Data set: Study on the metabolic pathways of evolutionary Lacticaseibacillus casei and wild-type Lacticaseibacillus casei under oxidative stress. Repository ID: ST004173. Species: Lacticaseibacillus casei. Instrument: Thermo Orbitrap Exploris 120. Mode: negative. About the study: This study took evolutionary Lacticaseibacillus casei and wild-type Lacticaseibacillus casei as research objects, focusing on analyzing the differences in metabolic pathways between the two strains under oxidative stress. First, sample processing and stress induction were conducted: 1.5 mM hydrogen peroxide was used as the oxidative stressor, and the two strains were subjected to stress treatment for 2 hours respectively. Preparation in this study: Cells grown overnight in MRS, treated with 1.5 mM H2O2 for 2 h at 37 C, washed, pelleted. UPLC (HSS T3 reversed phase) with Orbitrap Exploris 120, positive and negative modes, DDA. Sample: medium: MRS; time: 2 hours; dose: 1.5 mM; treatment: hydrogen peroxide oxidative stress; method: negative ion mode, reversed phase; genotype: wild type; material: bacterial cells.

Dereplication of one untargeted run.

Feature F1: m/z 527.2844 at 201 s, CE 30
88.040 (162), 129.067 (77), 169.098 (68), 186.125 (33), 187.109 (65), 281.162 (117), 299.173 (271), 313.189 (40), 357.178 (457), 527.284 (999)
Assigned ions: 357.178 C15H25N4O6-, 299.173 C13H23N4O4-, 129.067 C5H9N2O2-, 88.040 C3H6NO2-. Likely formula C23H40N6O8 ([M-H]-, ion C23H39N6O8-). Class: Carboxylic acids and derivatives.

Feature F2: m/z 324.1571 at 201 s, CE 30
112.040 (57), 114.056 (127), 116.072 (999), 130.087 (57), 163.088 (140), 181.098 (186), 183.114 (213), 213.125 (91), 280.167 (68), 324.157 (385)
Fragment formulas: 183.114 C9H15N2O2-, 181.098 C9H13N2O2-, 163.088 C9H11N2O-, 116.072 C5H10NO2-. Likely formula C15H23N3O5 ([M-H]-, ion C15H22N3O5-).
Ranked candidates for C15H23N3O5 [M-H]-: CC(C)C(NC(=O)C1CCCN1C(=O)C1CCC(=O)N1)C(=O)O (in silico): 0.22; other: 0.78

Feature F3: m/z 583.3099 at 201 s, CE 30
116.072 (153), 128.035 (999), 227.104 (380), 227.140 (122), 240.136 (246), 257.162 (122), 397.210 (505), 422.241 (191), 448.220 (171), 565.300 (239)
Assigned ions: 397.210 C18H29N4O6-, 240.136 C11H18N3O3-, 227.104 C10H15N2O4-, 128.035 C5H6NO3-. Likely formula C26H44N6O9 ([M-H]-, ion C26H43N6O9-).

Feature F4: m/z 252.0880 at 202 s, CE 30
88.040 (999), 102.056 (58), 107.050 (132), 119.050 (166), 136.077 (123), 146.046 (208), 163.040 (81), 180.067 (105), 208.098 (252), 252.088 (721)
Losses: CO2 (carbon dioxide) to 208.098. C12H15NO5, seen as [M-H]-. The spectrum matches N-Lactoyl-tyrosine (N-Lac-Tyr), CC(O)C(O)=NC(Cc1ccc(O)cc1)C(=O)O (MSI level 2). Belongs to Organic acids and derivatives > Carboxylic acids and derivatives.

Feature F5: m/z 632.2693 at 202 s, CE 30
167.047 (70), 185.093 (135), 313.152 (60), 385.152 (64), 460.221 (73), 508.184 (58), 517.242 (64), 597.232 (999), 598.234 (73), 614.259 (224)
Likely formula C28H39N7O10 ([M-H]-, ion C28H38N7O10-). Class: Polypeptides.
Ranked candidates for C28H39N7O10 [M-H]-: CC(NC(=O)C1CCCN1C(=O)CNC(=O)C(C)NC(=O)C(Cc1ccccc1)NC(=O)CNC(=O)C(N)CC(=O)O)C(=O)O (in silico): 0.21; other: 0.79

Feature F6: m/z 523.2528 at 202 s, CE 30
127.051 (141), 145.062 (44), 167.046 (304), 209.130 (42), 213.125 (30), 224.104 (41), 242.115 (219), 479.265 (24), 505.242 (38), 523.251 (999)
Fragments: 242.115 C10H16N3O4-, 224.104 C10H14N3O3-, 209.130 C11H17N2O2-, 167.046 C7H7N2O3-, 145.062 C5H9N2O3-, 127.051 C5H7N2O2-. Likely formula C23H36N6O8 ([M-H]-, ion C23H35N6O8-).

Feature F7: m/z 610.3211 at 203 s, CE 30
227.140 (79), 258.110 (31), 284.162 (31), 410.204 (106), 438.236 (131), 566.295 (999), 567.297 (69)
Assigned ions: 566.295 C25H40N7O8-, 438.236 C20H32N5O6-, 410.204 C18H28N5O6-. Likely formula C27H45N7O9 ([M-H]-, ion C27H44N7O9-).

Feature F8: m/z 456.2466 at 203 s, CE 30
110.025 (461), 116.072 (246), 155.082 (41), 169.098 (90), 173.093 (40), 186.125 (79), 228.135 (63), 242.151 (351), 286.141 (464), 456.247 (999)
Peaks explained: 286.141 C12H20N3O5-, 242.151 C11H20N3O3-, 110.025 C5H4NO2-. Likely formula C20H35N5O7 ([M-H]-, ion C20H34N5O7-).

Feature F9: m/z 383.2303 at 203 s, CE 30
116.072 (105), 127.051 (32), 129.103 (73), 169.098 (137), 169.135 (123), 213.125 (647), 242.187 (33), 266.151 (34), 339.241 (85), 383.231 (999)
Peaks explained: 213.125 C10H17N2O3-, 169.098 C8H13N2O2-. Ion formula C18H31N4O5-; adduct and structure open. Class: Polypeptides.

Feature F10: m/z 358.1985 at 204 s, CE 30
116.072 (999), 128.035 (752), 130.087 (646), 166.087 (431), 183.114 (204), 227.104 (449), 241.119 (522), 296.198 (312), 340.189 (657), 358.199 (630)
Peaks explained: 340.189 C16H26N3O5-, 128.035 C5H6NO3-, 116.072 C5H10NO2-. Likely formula C16H29N3O6 ([M-H]-, ion C16H28N3O6-).

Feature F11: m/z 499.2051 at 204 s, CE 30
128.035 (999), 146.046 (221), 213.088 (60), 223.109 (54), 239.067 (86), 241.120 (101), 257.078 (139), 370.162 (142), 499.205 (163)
Peaks explained: 146.046 C5H8NO4-, 128.035 C5H6NO3-. Likely formula C21H32N4O10 ([M-H]-, ion C21H31N4O10-).
Ranked candidates for C21H32N4O10 [M-H]-: CCC(C)C(NC(=O)C1CCC(=O)N1)C(=O)NC(CCC(=O)O)C(=O)NC(CCC(=O)O)C(=O)O (in silico): 0.09; CC(C)CC(NC(=O)C1CCC(=O)N1)C(=O)NC(CCC(=O)O)C(=O)NC(CCC(=O)O)C(=O)O (in silico): 0.08; other: 0.83

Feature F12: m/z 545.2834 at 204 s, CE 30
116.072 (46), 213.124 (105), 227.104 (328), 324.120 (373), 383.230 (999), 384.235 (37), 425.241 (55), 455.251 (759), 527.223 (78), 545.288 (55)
Fragments: 455.251 C21H35N4O7-, 383.230 C18H31N4O5-. Likely formula C24H42N4O10 ([M-H]-, ion C24H41N4O10-).
